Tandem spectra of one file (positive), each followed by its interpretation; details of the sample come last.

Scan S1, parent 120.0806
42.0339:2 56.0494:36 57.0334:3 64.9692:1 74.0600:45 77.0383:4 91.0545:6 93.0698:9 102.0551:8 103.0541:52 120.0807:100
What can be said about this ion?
Ion formula C8H10N+; adduct and structure open. May be an in-source fragment. Retention 11.3 min. CE 50.
Peak formulas, by exact mass: m/z 56.0494 C3H6N+ | m/z 77.0383 C6H5+ | m/z 91.0545 C7H7+ | m/z 93.0698 C7H9+ | m/z 103.0541 C8H7+ | m/z 120.0807 C8H10N+ (precursor)

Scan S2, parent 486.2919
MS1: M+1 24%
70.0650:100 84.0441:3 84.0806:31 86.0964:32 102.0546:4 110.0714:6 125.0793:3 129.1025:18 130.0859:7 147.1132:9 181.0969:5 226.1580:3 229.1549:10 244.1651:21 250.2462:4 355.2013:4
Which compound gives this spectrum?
Ion C22H40N5O7+, likely [M+H]+ of C22H39N5O7; structure open. Likely class: Polypeptides. Retention 11.3 min. CE 50.
Peak formulas, by exact mass: m/z 70.0650 C4H8N+ | m/z 84.0806 C5H10N+ | m/z 86.0964 C5H12N+ | m/z 110.0714 C5H8N3+ | m/z 129.1025 C6H13N2O+ | m/z 130.0859 C6H12NO2+ | m/z 147.1132 C6H15N2O2+ | m/z 181.0969 C9H13N2O2+ | m/z 229.1549 C11H21N2O3+ | m/z 244.1651 C11H22N3O3+ | m/z 355.2013 C21H27N2O3+

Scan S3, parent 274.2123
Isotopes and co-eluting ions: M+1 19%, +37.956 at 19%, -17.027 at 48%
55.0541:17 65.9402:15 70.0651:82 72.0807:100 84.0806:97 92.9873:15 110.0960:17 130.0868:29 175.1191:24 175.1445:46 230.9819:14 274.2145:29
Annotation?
Ion C13H28N3O3+, likely [M+H]+ of C13H27N3O3; structure open. Likely class: Carboxylic acids and derivatives. Retention 11.3 min. CE 50.
Peak formulas, by exact mass: m/z 55.0541 C4H7+ | m/z 70.0651 C4H8N+ | m/z 72.0807 C4H10N+ | m/z 84.0806 C5H10N+ | m/z 110.0960 C7H12N+ | m/z 130.0868 C6H12NO2+ | m/z 175.1445 C8H19N2O2+ | m/z 274.2145 C13H28N3O3+ (precursor)
Structure candidates for C13H27N3O3 [M+H]+, most likely first: CC(C)C(N)C(=O)NC(CCCCN(C)C)C(=O)O (in silico), p=0.19 | other, p=0.81

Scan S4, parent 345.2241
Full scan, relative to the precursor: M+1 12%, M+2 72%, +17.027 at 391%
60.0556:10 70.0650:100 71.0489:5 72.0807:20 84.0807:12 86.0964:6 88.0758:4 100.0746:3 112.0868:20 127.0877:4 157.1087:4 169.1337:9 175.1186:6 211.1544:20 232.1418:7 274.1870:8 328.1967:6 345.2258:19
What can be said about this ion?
Ion C14H29N6O4+, likely [M+H]+ of C14H28N6O4; structure open. Retention 11.3 min. CE 50.
Peak formulas, by exact mass: m/z 70.0650 C4H8N+ | m/z 71.0489 C4H7O+ | m/z 72.0807 C4H10N+ | m/z 84.0807 C5H10N+ | m/z 86.0964 C5H12N+ | m/z 88.0758 C4H10NO+ | m/z 112.0868 C5H10N3+ | m/z 157.1087 C6H13N4O+ | m/z 169.1337 C9H17N2O+ | m/z 175.1186 C6H15N4O2+ | m/z 211.1544 C10H19N4O+ | m/z 274.1870 C11H24N5O3+ | m/z 328.1967 C14H26N5O4+ | m/z 345.2258 C14H29N6O4+ (precursor)
Structure candidates for C14H28N6O4 [M+H]+, most likely first: Arg-Val-Ala, CC(NC(=O)C(NC(=O)C(N)CCCN=C(N)N)C(C)C)C(=O)O, p=0.49 | other, p=0.51

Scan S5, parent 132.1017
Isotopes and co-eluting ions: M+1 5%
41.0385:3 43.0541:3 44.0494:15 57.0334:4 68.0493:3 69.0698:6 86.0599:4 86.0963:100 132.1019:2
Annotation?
Formula C6H13NO2, ion [M+H]+. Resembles Leucine (CC(C)CC(N)C(=O)O) but not peak for peak; possibly an isomer. Could also be Norleucine (CCCCC(N)C(=O)O). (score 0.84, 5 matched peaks). Retention 11.4 min. CE 50.
Peak formulas, by exact mass: m/z 41.0385 C3H5+ | m/z 43.0541 C3H7+ | m/z 44.0494 C2H6N+ | m/z 69.0698 C5H9+ | m/z 86.0963 C5H12N+ | m/z 132.1019 C6H14NO2+ (precursor)

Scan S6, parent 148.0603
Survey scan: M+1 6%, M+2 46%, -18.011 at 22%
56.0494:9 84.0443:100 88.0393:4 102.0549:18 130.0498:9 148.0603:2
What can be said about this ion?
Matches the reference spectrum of glutamic acid. Formula C5H9NO4, ion [M+H]+, structure NC(CCC(=O)O)C(=O)O. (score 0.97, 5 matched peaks). Retention 11.4 min. CE 50.
Peak formulas, by exact mass: m/z 56.0494 C3H6N+ | m/z 84.0443 C4H6NO+ | m/z 102.0549 C4H8NO2+ | m/z 130.0498 C5H8NO3+ | m/z 148.0603 C5H10NO4+ (precursor)

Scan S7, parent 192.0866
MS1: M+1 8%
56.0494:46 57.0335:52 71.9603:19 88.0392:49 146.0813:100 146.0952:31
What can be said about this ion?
Ion C7H14NO5+, likely [M+H]+ of C7H13NO5; structure open. Retention 11.4 min. CE 50.
Peak formulas, by exact mass: m/z 56.0494 C3H6N+ | m/z 57.0335 C3H5O+ | m/z 88.0392 C3H6NO2+ | m/z 146.0813 C6H12NO3+
Structure candidates for C7H13NO5 [M+H]+, most likely first: CC(NC(C(=O)O)C(C)O)C(=O)O, p=0.24 | CC(CO)NC(CC(=O)O)C(=O)O, p=0.08 | other, p=0.68

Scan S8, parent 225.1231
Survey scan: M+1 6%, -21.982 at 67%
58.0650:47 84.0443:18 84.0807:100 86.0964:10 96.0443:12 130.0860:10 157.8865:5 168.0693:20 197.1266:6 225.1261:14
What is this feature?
Ion formula C11H17N2O3+; adduct and structure open. May be an in-source fragment. Retention 11.4 min. CE 50.
Peak formulas, by exact mass: m/z 58.0650 C3H8N+ | m/z 84.0443 C4H6NO+ | m/z 84.0807 C5H10N+ | m/z 86.0964 C5H12N+ | m/z 96.0443 C5H6NO+ | m/z 130.0860 C6H12NO2+

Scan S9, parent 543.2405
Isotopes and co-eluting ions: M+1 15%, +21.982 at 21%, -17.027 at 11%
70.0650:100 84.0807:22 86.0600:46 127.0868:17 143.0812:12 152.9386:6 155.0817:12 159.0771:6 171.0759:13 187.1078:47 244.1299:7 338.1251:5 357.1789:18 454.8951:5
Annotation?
Ion C22H35N6O10+, likely [M+H]+ of C22H34N6O10; structure open. Retention 11.4 min. CE 50.
Peak formulas, by exact mass: m/z 70.0650 C4H8N+ | m/z 84.0807 C5H10N+ | m/z 86.0600 C4H8NO+ | m/z 127.0868 C6H11N2O+ | m/z 143.0812 C6H11N2O2+ | m/z 155.0817 C7H11N2O2+ | m/z 159.0771 C6H11N2O3+ | m/z 171.0759 C7H11N2O3+ | m/z 187.1078 C8H15N2O3+

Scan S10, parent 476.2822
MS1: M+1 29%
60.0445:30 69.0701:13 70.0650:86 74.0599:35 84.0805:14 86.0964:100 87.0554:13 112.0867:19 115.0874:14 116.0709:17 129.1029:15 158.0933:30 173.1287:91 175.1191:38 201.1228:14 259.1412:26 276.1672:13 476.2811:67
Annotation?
Ion C19H38N7O7+, likely [M+H]+ of C19H37N7O7; structure open. Retention 11.4 min. CE 50.
Peak formulas, by exact mass: m/z 60.0445 C2H6NO+ | m/z 69.0701 C5H9+ | m/z 70.0650 C4H8N+ | m/z 74.0599 C3H8NO+ | m/z 84.0805 C5H10N+ | m/z 86.0964 C5H12N+ | m/z 87.0554 C3H7N2O+ | m/z 112.0867 C5H10N3+ | m/z 115.0874 C5H11N2O+ | m/z 116.0709 C5H10NO2+ | m/z 129.1029 C6H13N2O+ | m/z 173.1287 C8H17N2O2+ | m/z 175.1191 C6H15N4O2+ | m/z 201.1228 C9H17N2O3+ | m/z 276.1672 C10H22N5O4+ | m/z 476.2811 C19H38N7O7+ (precursor)
Structure candidates for C19H37N7O7 [M+H]+, most likely first: CCC(C)C(NC(=O)C(N)CO)C(=O)NC(C(=O)NC(CCCNC(=N)N)C(=O)O)C(C)O (in silico), p=0.19 | other, p=0.81

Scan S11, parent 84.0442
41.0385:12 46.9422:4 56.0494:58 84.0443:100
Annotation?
Ion formula C4H6NO+; adduct and structure open. May be an in-source fragment. Retention 11.4 min. CE 50.
Peak formulas, by exact mass: m/z 41.0385 C3H5+ | m/z 56.0494 C3H6N+ | m/z 84.0443 C4H6NO+ (precursor)

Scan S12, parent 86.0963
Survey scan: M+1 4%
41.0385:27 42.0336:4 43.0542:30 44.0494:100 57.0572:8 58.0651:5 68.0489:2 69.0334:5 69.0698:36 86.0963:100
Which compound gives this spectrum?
Ion formula C5H12N+; adduct and structure open. May be an in-source fragment. Retention 11.4 min. CE 50.
Peak formulas, by exact mass: m/z 41.0385 C3H5+ | m/z 43.0542 C3H7+ | m/z 44.0494 C2H6N+ | m/z 58.0651 C3H8N+ | m/z 69.0698 C5H9+ | m/z 86.0963 C5H12N+ (precursor)

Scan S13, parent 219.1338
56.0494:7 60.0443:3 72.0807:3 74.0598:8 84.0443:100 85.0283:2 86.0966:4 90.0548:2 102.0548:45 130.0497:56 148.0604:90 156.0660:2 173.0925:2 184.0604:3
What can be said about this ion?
Ion C9H19N2O4+, likely [M+H]+ of C9H18N2O4; structure open. Retention 11.4 min. CE 50.
Peak formulas, by exact mass: m/z 56.0494 C3H6N+ | m/z 74.0598 C3H8NO+ | m/z 84.0443 C4H6NO+ | m/z 102.0548 C4H8NO2+ | m/z 130.0497 C5H8NO3+ | m/z 148.0604 C5H10NO4+

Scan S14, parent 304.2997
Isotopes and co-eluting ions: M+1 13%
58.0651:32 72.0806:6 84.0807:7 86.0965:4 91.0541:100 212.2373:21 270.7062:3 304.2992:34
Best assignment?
Ion formula C21H38N+; adduct and structure open. Likely class: Benzene and substituted derivatives. Retention 11.4 min. CE 50.
Peak formulas, by exact mass: m/z 58.0651 C3H8N+ | m/z 72.0806 C4H10N+ | m/z 84.0807 C5H10N+ | m/z 91.0541 C7H7+ | m/z 212.2373 C14H30N+ | m/z 304.2992 C21H38N+ (precursor)

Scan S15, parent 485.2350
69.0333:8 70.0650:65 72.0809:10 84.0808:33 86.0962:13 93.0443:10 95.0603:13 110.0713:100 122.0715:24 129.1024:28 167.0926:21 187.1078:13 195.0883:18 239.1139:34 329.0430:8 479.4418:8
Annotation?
Ion C20H33N6O8+, likely [M+H]+ of C20H32N6O8; structure open. Retention 11.4 min. CE 50.
Peak formulas, by exact mass: m/z 69.0333 C4H5O+ | m/z 70.0650 C4H8N+ | m/z 72.0809 C4H10N+ | m/z 84.0808 C5H10N+ | m/z 86.0962 C5H12N+ | m/z 93.0443 C5H5N2+ | m/z 95.0603 C5H7N2+ | m/z 110.0713 C5H8N3+ | m/z 122.0715 C6H8N3+ | m/z 129.1024 C6H13N2O+ | m/z 167.0926 C7H11N4O+ | m/z 187.1078 C8H15N2O3+ | m/z 195.0883 C8H11N4O2+ | m/z 239.1139 C10H15N4O3+

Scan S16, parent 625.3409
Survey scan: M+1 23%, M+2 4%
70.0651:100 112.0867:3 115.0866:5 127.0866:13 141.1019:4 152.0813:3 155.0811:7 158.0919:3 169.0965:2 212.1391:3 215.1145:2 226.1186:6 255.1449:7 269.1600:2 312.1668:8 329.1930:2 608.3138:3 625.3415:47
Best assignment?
Ion C26H45N10O8+, likely [M+H]+ of C26H44N10O8; structure open. Retention 11.4 min. CE 50.
Peak formulas, by exact mass: m/z 70.0651 C4H8N+ | m/z 115.0866 C5H11N2O+ | m/z 127.0866 C6H11N2O+ | m/z 155.0811 C7H11N2O2+ | m/z 226.1186 C10H16N3O3+ | m/z 255.1449 C11H19N4O3+ | m/z 625.3415 C26H45N10O8+ (precursor)

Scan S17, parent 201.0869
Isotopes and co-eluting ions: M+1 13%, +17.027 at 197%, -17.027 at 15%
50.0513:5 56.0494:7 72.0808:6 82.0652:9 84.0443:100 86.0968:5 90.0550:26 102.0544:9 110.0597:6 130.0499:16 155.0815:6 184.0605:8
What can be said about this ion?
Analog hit: Gamma-Glutamylalanine | CC(NC(=O)CCC(N)C(=O)O)C(=O)O | [M+H]+ | delta -18.0106 | -H2O. Ion formula C8H13N2O4+. Treat the relationship as a lead only. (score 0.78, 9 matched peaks). Retention 11.4 min. CE 50.
Peak formulas, by exact mass: m/z 56.0494 C3H6N+ | m/z 82.0652 C5H8N+ | m/z 84.0443 C4H6NO+ | m/z 90.0550 C3H8NO2+ | m/z 102.0544 C4H8NO2+ | m/z 110.0597 C6H8NO+ | m/z 130.0499 C5H8NO3+ | m/z 155.0815 C7H11N2O2+ | m/z 184.0605 C8H10NO4+

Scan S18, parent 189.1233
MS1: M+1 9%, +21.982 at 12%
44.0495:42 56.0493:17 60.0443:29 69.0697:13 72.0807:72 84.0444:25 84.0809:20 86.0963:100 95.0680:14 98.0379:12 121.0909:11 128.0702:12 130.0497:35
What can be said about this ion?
Ion formula C8H17N2O3+; adduct and structure open. Likely class: Carboxylic acids and derivatives. May be an in-source fragment. Retention 11.4 min. CE 50.
Peak formulas, by exact mass: m/z 44.0495 C2H6N+ | m/z 56.0493 C3H6N+ | m/z 60.0443 C2H6NO+ | m/z 69.0697 C5H9+ | m/z 72.0807 C4H10N+ | m/z 84.0444 C4H6NO+ | m/z 84.0809 C5H10N+ | m/z 86.0963 C5H12N+ | m/z 128.0702 C6H10NO2+ | m/z 130.0497 C5H8NO3+

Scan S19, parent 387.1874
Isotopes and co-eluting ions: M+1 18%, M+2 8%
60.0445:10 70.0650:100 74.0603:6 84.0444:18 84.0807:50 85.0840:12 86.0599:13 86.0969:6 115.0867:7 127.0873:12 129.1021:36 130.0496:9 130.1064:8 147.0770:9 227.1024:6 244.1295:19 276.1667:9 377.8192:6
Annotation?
Ion C16H27N4O7+, likely [M+H]+ of C16H26N4O7; structure open. Retention 11.4 min. CE 50.
Peak formulas, by exact mass: m/z 60.0445 C2H6NO+ | m/z 70.0650 C4H8N+ | m/z 74.0603 C3H8NO+ | m/z 84.0444 C4H6NO+ | m/z 84.0807 C5H10N+ | m/z 86.0599 C4H8NO+ | m/z 86.0969 C5H12N+ | m/z 115.0867 C5H11N2O+ | m/z 127.0873 C6H11N2O+ | m/z 129.1021 C6H13N2O+ | m/z 130.0496 C5H8NO3+ | m/z 147.0770 C5H11N2O3+ | m/z 227.1024 C10H15N2O4+ | m/z 244.1295 C10H18N3O4+

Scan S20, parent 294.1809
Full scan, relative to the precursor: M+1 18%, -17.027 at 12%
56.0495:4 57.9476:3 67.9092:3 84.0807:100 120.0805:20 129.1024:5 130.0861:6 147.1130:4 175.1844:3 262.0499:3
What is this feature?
Ion formula C15H24N3O3+; adduct and structure open. Likely class: Carboxylic acids and derivatives. Retention 11.4 min. CE 50.
Peak formulas, by exact mass: m/z 56.0495 C3H6N+ | m/z 84.0807 C5H10N+ | m/z 120.0805 C8H10N+ | m/z 129.1024 C6H13N2O+ | m/z 130.0861 C6H12NO2+ | m/z 147.1130 C6H15N2O2+

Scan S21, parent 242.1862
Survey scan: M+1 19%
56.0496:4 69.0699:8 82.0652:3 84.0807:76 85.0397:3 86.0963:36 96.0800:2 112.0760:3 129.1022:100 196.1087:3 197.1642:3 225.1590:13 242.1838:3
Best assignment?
Ion C12H24N3O2+, likely [M+H]+ of C12H23N3O2; structure open. Retention 11.4 min. CE 50.
Peak formulas, by exact mass: m/z 56.0496 C3H6N+ | m/z 69.0699 C5H9+ | m/z 84.0807 C5H10N+ | m/z 86.0963 C5H12N+ | m/z 129.1022 C6H13N2O+ | m/z 225.1590 C12H21N2O2+ | m/z 242.1838 C12H24N3O2+ (precursor)
Structure candidates for C12H23N3O2 [M+H]+, most likely first: 3-(4-aminobutyl)-6-(2-methylpropyl)piperazine-2,5-dione, CC(C)CC1NC(=O)C(CCCCN)NC1=O, p=0.24 | 3-(4-aminobutyl)-6-[(2S)-butan-2-yl]piperazine-2,5-dione, CCC(C)C1NC(=O)C(CCCCN)NC1=O (in silico), p=0.04 | other, p=0.72

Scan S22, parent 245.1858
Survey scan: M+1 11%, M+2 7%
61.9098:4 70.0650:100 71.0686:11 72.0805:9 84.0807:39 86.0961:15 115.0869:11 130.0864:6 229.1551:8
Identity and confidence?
Ion formula C12H25N2O3+; adduct and structure open. Retention 11.4 min. CE 50.
Peak formulas, by exact mass: m/z 70.0650 C4H8N+ | m/z 72.0805 C4H10N+ | m/z 84.0807 C5H10N+ | m/z 86.0961 C5H12N+ | m/z 115.0869 C5H11N2O+ | m/z 130.0864 C6H12NO2+ | m/z 229.1551 C11H21N2O3+
Structure candidates for C12H24N2O3 [M+H]+, most likely first: 6-amino-2-(hexanoylamino)hexanoic acid, CCCCCC(=O)NC(CCCCN)C(=O)O, p=0.11 | Ornithine-C7:0, CCCCCCC(=O)NC(CCCN)C(=O)O, p=0.05 | other, p=0.84

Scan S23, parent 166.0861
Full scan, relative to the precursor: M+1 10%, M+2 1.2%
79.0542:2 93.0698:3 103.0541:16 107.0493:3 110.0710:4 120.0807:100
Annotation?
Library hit: Phenylalanine; C9H11NO2; [M+H]+; NC(Cc1ccccc1)C(=O)O. Retention 11.4 min. CE 50.
Peak formulas, by exact mass: m/z 79.0542 C6H7+ | m/z 93.0698 C7H9+ | m/z 103.0541 C8H7+ | m/z 107.0493 C7H7O+ | m/z 120.0807 C8H10N+

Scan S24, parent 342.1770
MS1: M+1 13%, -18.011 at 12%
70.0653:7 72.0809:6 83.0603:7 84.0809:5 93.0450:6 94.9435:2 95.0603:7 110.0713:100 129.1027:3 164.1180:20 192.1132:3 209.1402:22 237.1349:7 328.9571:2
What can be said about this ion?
Ion C14H24N5O5+, likely [M+H]+ of C14H23N5O5; structure open. Retention 11.4 min. CE 50.
Peak formulas, by exact mass: m/z 70.0653 C4H8N+ | m/z 72.0809 C4H10N+ | m/z 83.0603 C4H7N2+ | m/z 84.0809 C5H10N+ | m/z 93.0450 C5H5N2+ | m/z 95.0603 C5H7N2+ | m/z 110.0713 C5H8N3+ | m/z 164.1180 C9H14N3+ | m/z 209.1402 C10H17N4O+ | m/z 237.1349 C11H17N4O2+
Structure candidates for C14H23N5O5 [M+H]+, most likely first: CC(C)C(NC(=O)C(N)Cc1cnc[nH]1)C(=O)NC(CO)C(=O)O, p=0.48 | other, p=0.52

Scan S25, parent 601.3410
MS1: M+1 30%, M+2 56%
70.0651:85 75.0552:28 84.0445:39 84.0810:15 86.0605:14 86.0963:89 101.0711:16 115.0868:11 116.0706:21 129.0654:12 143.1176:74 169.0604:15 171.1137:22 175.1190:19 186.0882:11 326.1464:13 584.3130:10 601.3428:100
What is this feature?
Ion C24H45N10O8+, likely [M+H]+ of C24H44N10O8; structure open. Retention 11.4 min. CE 50.
Peak formulas, by exact mass: m/z 70.0651 C4H8N+ | m/z 75.0552 C2H7N2O+ | m/z 84.0445 C4H6NO+ | m/z 84.0810 C5H10N+ | m/z 86.0605 C4H8NO+ | m/z 86.0963 C5H12N+ | m/z 101.0711 C4H9N2O+ | m/z 115.0868 C5H11N2O+ | m/z 116.0706 C5H10NO2+ | m/z 129.0654 C5H9N2O2+ | m/z 143.1176 C7H15N2O+ | m/z 169.0604 C7H9N2O3+ | m/z 175.1190 C6H15N4O2+ | m/z 584.3130 C24H42N9O8+ | m/z 601.3428 C24H45N10O8+ (precursor)

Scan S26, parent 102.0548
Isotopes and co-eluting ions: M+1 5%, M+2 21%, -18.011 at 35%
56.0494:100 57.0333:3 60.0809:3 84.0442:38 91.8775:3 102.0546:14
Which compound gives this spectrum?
Ion formula C4H8NO2+; adduct and structure open. May be an in-source fragment. Retention 11.4 min. CE 50.
Peak formulas, by exact mass: m/z 56.0494 C3H6N+ | m/z 84.0442 C4H6NO+ | m/z 102.0546 C4H8NO2+ (precursor)

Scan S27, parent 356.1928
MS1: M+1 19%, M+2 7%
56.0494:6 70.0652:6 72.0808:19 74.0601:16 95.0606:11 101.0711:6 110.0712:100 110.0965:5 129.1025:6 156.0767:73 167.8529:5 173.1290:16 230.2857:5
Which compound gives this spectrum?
Ion C15H26N5O5+, likely [M+H]+ of C15H25N5O5; structure open. Likely class: Polypeptides. Retention 11.4 min. CE 50.
Peak formulas, by exact mass: m/z 56.0494 C3H6N+ | m/z 70.0652 C4H8N+ | m/z 72.0808 C4H10N+ | m/z 74.0601 C3H8NO+ | m/z 95.0606 C5H7N2+ | m/z 101.0711 C4H9N2O+ | m/z 110.0712 C5H8N3+ | m/z 110.0965 C7H12N+ | m/z 129.1025 C6H13N2O+ | m/z 156.0767 C6H10N3O2+ | m/z 173.1290 C8H17N2O2+
Structure candidates for C15H25N5O5 [M+H]+, most likely first: CC(C)C(NC(=O)C(N)C(C)O)C(=O)NC(Cc1cnc[nH]1)C(=O)O, p=0.47 | other, p=0.53

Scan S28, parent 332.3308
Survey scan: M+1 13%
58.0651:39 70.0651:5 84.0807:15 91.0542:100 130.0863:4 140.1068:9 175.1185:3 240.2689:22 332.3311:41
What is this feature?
Ion formula C23H42N+; adduct and structure open. Retention 11.4 min. CE 50.
Peak formulas, by exact mass: m/z 58.0651 C3H8N+ | m/z 70.0651 C4H8N+ | m/z 84.0807 C5H10N+ | m/z 91.0542 C7H7+ | m/z 240.2689 C16H34N+ | m/z 332.3311 C23H42N+ (precursor)

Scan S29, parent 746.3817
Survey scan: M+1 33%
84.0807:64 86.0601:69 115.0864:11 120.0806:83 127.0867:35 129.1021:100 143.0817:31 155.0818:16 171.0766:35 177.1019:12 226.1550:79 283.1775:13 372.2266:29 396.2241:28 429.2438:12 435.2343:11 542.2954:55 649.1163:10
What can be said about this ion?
Ion C34H52N9O10+, likely [M+H]+ of C34H51N9O10; structure open. Likely class: Carboxylic acids and derivatives. Retention 11.4 min. CE 50.
Peak formulas, by exact mass: m/z 84.0807 C5H10N+ | m/z 86.0601 C4H8NO+ | m/z 115.0864 C5H11N2O+ | m/z 120.0806 C8H10N+ | m/z 127.0867 C6H11N2O+ | m/z 129.1021 C6H13N2O+ | m/z 143.0817 C6H11N2O2+ | m/z 155.0818 C7H11N2O2+ | m/z 171.0766 C7H11N2O3+ | m/z 177.1019 C10H13N2O+ | m/z 226.1550 C11H20N3O2+ | m/z 283.1775 C15H25NO4+• | m/z 372.2266 C19H28N6O2+• | m/z 429.2438 C17H37N2O10+
Structure candidates for C34H51N9O10 [M+H]+, most likely first: CC(NC(=O)CNC(=O)C(CCCCN)NC(=O)C1CCCN1C(=O)CNC(=O)C1CC(O)CN1C(=O)C(Cc1ccccc1)NC(=O)CN)C(=O)O (in silico), p=0.15 | other, p=0.85

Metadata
Instrument: Thermo Orbitrap Exploris 240
Run type: pooled QC
This injection: material: Bacterial cells
Title: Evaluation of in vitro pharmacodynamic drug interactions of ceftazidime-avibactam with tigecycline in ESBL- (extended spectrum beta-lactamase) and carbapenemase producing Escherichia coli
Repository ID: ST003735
